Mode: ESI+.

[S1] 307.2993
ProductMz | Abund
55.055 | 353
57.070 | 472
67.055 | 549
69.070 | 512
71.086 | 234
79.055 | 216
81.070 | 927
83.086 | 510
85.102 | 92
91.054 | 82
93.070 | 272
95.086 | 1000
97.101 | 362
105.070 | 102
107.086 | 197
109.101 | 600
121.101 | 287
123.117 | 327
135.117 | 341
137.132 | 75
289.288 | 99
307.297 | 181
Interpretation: The ion is C21H39O+. Estimated probability 0.99. It comes off at 0.2 min.
Assigned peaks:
- m/z 55.055 C4H7+
- m/z 57.070 C4H9+
- m/z 67.055 C5H7+
- m/z 69.070 C5H9+
- m/z 71.086 C5H11+
- m/z 79.055 C6H7+
- m/z 81.070 C6H9+
- m/z 83.086 C6H11+
- m/z 85.102 C6H13+
- m/z 91.054 C7H7+
- m/z 93.070 C7H9+
- m/z 95.086 C7H11+
- m/z 97.101 C7H13+
- m/z 105.070 C8H9+
- m/z 107.086 C8H11+
- m/z 109.101 C8H13+
- m/z 121.101 C9H13+
- m/z 123.117 C9H15+
- m/z 135.117 C10H15+
- m/z 137.132 C10H17+
- m/z 289.288 C21H37+
- m/z 307.297 precursor

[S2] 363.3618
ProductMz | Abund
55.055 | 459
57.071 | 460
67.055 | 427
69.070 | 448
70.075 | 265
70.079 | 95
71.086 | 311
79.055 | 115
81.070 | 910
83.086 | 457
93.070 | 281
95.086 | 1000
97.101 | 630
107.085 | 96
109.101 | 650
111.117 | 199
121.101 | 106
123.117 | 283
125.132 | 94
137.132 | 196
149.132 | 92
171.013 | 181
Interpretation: The ion is C25H47O+. Estimated probability 0.93. It comes off at 0.2 min.
Assigned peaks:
- m/z 55.055 C4H7+
- m/z 57.071 C4H9+
- m/z 67.055 C5H7+
- m/z 69.070 C5H9+
- m/z 71.086 C5H11+
- m/z 79.055 C6H7+
- m/z 81.070 C6H9+
- m/z 83.086 C6H11+
- m/z 93.070 C7H9+
- m/z 95.086 C7H11+
- m/z 97.101 C7H13+
- m/z 107.085 C8H11+
- m/z 109.101 C8H13+
- m/z 111.117 C8H15+
- m/z 121.101 C9H13+
- m/z 123.117 C9H15+
- m/z 125.132 C9H17+
- m/z 137.132 C10H17+
- m/z 149.132 C11H17+

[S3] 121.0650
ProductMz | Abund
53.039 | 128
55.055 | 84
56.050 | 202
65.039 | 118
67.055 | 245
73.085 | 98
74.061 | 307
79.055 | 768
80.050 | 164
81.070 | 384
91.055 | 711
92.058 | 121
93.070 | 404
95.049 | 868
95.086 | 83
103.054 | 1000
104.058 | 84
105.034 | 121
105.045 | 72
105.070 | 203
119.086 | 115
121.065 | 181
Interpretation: The ion is C8H9O+. Estimated probability 1.00. It comes off at 0.2 min.
Assigned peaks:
- m/z 53.039 C4H5+
- m/z 55.055 C4H7+
- m/z 65.039 C5H5+
- m/z 67.055 C5H7+
- m/z 79.055 C6H7+
- m/z 91.055 C7H7+
- m/z 93.070 C7H9+
- m/z 95.049 C6H7O+
- m/z 103.054 C8H7+
- m/z 105.034 C7H5O+
- m/z 121.065 precursor

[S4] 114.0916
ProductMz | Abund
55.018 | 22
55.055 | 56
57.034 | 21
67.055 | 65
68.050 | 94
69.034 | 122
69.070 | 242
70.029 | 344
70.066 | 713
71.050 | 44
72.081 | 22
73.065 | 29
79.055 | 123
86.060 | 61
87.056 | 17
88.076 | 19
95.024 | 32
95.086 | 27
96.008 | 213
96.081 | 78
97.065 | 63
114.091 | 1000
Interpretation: The ion is C6H12NO+. Estimated probability 0.93. It comes off at 0.2 min.
Assigned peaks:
- m/z 55.055 C4H7+
- m/z 67.055 C5H7+
- m/z 68.050 C4H6N+
- m/z 69.034 C4H5O+
- m/z 69.070 C5H9+
- m/z 70.029 C3H4NO+
- m/z 70.066 C4H8N+
- m/z 71.050 C4H7O+
- m/z 73.065 C4H9O+
- m/z 79.055 C6H7+
- m/z 86.060 C4H8NO+
- m/z 96.081 C6H10N+
- m/z 97.065 C6H9O+
- m/z 114.091 precursor

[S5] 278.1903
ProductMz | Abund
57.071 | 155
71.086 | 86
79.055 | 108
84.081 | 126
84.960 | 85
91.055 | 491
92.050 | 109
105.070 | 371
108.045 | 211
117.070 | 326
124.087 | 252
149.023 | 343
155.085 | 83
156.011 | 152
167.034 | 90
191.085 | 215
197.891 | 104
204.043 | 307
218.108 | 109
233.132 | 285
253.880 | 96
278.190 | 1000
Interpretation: The ion is C20H24N+. Likely class: Dibenzocycloheptenes. Estimated probability 1.00. It comes off at 0.2 min.
Assigned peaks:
- m/z 57.071 C4H9+
- m/z 71.086 C5H11+
- m/z 79.055 C6H7+
- m/z 84.081 C5H10N+
- m/z 91.055 C7H7+
- m/z 92.050 C6H6N+
- m/z 105.070 C8H9+
- m/z 117.070 C9H9+
- m/z 155.085 C12H11+
- m/z 191.085 C15H11+
- m/z 218.108 C17H14+•
- m/z 233.132 C18H17+
- m/z 278.190 precursor

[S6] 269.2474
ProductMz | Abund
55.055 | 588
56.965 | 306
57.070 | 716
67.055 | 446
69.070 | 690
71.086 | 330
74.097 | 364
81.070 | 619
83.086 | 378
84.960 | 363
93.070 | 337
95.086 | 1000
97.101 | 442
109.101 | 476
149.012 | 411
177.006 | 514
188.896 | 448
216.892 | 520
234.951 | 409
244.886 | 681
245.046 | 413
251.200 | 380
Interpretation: The ion is C17H33O2+. Estimated probability 0.92. It comes off at 1.1 min.
Assigned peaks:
- m/z 55.055 C4H7+
- m/z 57.070 C4H9+
- m/z 67.055 C5H7+
- m/z 69.070 C5H9+
- m/z 71.086 C5H11+
- m/z 81.070 C6H9+
- m/z 83.086 C6H11+
- m/z 93.070 C7H9+
- m/z 95.086 C7H11+
- m/z 97.101 C7H13+
- m/z 109.101 C8H13+

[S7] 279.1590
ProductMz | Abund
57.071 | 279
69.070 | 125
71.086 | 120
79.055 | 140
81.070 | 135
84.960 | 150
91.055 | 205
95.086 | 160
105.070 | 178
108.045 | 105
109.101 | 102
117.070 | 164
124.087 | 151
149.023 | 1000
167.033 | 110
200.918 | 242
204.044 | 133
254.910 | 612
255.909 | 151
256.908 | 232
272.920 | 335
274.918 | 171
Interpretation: The ion is C16H23O4+. Estimated probability 1.00. It comes off at 1.7 min.
Assigned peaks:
- m/z 57.071 C4H9+
- m/z 69.070 C5H9+
- m/z 71.086 C5H11+
- m/z 79.055 C6H7+
- m/z 81.070 C6H9+
- m/z 91.055 C7H7+
- m/z 95.086 C7H11+
- m/z 105.070 C8H9+
- m/z 109.101 C8H13+
- m/z 117.070 C9H9+
- m/z 149.023 C8H5O3+
- m/z 167.033 C8H7O4+
Candidates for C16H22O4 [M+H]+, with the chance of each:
- Dibutyl phthalate, CCCCOC(=O)c1ccccc1C(=O)OCCCC, p=0.07
- Octyl hydrogen phthalate, CCCCCCCCOC(=O)c1ccccc1C(=O)O, p=0.04
- Diisobutyl phthalate, CC(C)COC(=O)c1ccccc1C(=O)OCC(C)C, p=0.03
- something else, p=0.86

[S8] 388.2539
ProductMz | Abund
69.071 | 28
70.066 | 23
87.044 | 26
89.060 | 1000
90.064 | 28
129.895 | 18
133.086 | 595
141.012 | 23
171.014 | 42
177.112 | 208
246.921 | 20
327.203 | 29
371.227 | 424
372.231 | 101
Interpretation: Best structure, with high confidence: Octaethylene glycol, OCCOCCOCCOCCOCCOCCOCCOCCO (C16H34O9, [M+NH4]+). Estimated probability 0.90. It comes off at 2.2 min.
Assigned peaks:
- m/z 89.060 C4H9O2+
- m/z 133.086 C6H13O3+
- m/z 171.014 C3H7O8+
- m/z 177.112 C8H17O4+
- m/z 371.227 C16H35O9+
Candidates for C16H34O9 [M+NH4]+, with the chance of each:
- Octaethylene glycol, OCCOCCOCCOCCOCCOCCOCCOCCO, p=0.90
- something else, p=0.10

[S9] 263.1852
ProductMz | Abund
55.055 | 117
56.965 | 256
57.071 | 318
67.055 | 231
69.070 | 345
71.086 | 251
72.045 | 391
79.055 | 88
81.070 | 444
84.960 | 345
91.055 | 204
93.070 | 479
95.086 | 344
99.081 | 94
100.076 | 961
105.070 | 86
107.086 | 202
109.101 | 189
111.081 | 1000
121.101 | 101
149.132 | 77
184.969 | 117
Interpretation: Likely formula C13H26O5 ([M+H]+, ion C13H27O5+). Estimated probability 0.98. It comes off at 2.3 min.
Assigned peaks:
- m/z 55.055 C4H7+
- m/z 57.071 C4H9+
- m/z 67.055 C5H7+
- m/z 69.070 C5H9+
- m/z 71.086 C5H11+
- m/z 79.055 C6H7+
- m/z 81.070 C6H9+
- m/z 91.055 C7H7+
- m/z 93.070 C7H9+
- m/z 95.086 C7H11+
- m/z 99.081 C6H11O+
- m/z 105.070 C8H9+
- m/z 107.086 C8H11+
- m/z 109.101 C8H13+
- m/z 111.081 C7H11O+
- m/z 121.101 C9H13+
- m/z 149.132 C11H17+

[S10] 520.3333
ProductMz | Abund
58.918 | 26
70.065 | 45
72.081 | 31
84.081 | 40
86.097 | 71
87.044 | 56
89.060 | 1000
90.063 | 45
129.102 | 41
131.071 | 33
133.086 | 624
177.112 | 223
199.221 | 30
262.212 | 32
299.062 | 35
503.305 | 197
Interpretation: The ion is C22H50NO12+. Likely class: Organooxygen compounds. Estimated probability 0.98. It comes off at 2.3 min.
Assigned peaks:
- m/z 87.044 C4H7O2+
- m/z 89.060 C4H9O2+
- m/z 133.086 C6H13O3+
- m/z 177.112 C8H17O4+
- m/z 503.305 C22H47O12+

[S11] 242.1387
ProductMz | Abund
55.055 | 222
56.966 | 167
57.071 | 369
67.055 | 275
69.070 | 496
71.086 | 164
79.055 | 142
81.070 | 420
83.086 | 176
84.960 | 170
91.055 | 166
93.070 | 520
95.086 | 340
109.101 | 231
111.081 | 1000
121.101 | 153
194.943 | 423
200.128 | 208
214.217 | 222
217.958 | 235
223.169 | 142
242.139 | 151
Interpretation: The ion is C12H20NO4+. Estimated probability 1.00. It comes off at 2.3 min.
Assigned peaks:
- m/z 55.055 C4H7+
- m/z 57.071 C4H9+
- m/z 67.055 C5H7+
- m/z 69.070 C5H9+
- m/z 71.086 C5H11+
- m/z 79.055 C6H7+
- m/z 81.070 C6H9+
- m/z 83.086 C6H11+
- m/z 91.055 C7H7+
- m/z 93.070 C7H9+
- m/z 95.086 C7H11+
- m/z 109.101 C8H13+
- m/z 111.081 C7H11O+
- m/z 121.101 C9H13+
- m/z 200.128 C10H18NO3+
- m/z 242.139 precursor

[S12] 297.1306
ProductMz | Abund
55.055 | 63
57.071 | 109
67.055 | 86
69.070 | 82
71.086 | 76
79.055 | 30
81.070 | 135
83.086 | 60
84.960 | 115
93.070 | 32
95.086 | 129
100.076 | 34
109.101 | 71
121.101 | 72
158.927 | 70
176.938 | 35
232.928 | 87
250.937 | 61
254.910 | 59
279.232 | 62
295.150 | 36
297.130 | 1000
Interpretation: The ion is C13H22NaO6+. Another ion of the same compound would help confirm this. Estimated probability 0.93. It comes off at 2.3 min.
Assigned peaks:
- m/z 55.055 C4H7+
- m/z 57.071 C4H9+
- m/z 67.055 C5H7+
- m/z 69.070 C5H9+
- m/z 71.086 C5H11+
- m/z 79.055 C6H7+
- m/z 81.070 C6H9+
- m/z 83.086 C6H11+
- m/z 93.070 C7H9+
- m/z 95.086 C7H11+
- m/z 109.101 C8H13+
- m/z 121.101 C9H13+
- m/z 297.130 precursor

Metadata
Instrument: Q Exactive Plus
Method: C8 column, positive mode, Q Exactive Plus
Run type: blank
Study: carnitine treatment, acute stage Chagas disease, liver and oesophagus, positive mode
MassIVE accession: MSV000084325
